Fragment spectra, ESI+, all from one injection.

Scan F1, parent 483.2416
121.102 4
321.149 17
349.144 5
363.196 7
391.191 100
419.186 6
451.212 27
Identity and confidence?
No confident match or formula. It comes off at 6.6 min.

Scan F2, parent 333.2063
81.070 4 C6H9+
95.086 6 C7H11+
105.070 5 C8H9+
107.086 7 C8H11+
109.102 5 C8H13+
117.070 17 C9H9+
119.086 12 C9H11+
131.086 5 C10H11+
133.101 5 C10H13+
145.065 15 C10H9O+
145.101 7 C11H13+
147.117 4 C11H15+
159.117 6 C12H15+
163.075 25 C10H11O2+
173.060 21 C11H9O2+
177.091 7 C11H13O2+
191.071 10 C11H11O3+
201.129 4 C14H17O+
227.180 4 C17H23+
233.117 20
243.138 29 C16H19O2+
247.133 11 C15H19O3+
255.175 10 C18H23O+
273.186 8 C18H25O2+
275.164 12
283.169 100 C19H23O2+
301.182 17 C19H25O3+
301.213 4
315.196 9 C20H27O3+
333.206 15 C20H29O4+ (precursor)
Which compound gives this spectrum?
Ion formula C20H29O4+; adduct and structure open. It comes off at 6.8 min.

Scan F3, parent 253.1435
83.086 5 C6H11+
115.039 7 C5H7O3+
137.060 16 C8H9O2+
165.055 12 C9H9O3+
193.122 100 C12H17O2+
221.117 100 C13H17O3+
253.141 11
What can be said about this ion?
C14H21O4+; most likely C14H20O4 as [M+H]+. No structure assigned. It comes off at 6.7 min.
Ranked candidates for C14H20O4 [M+H]+: COC(=O)CCC(=O)C1=C(C)C(=O)CCC1(C)C (in silico): 0.09; COC(=O)C1(C)CC2C(=O)CC1(C)C(=O)C2(C)C: 0.07; not listed: 0.84

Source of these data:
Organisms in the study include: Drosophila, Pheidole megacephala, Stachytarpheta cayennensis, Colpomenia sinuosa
MS platform: Q Exactive
Latitude and longitude as deposited: 21.64 N, 158.06 W
Method: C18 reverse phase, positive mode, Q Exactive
Material: seawater dissolved organic matter
Extract: methanol (100%)
Dataset: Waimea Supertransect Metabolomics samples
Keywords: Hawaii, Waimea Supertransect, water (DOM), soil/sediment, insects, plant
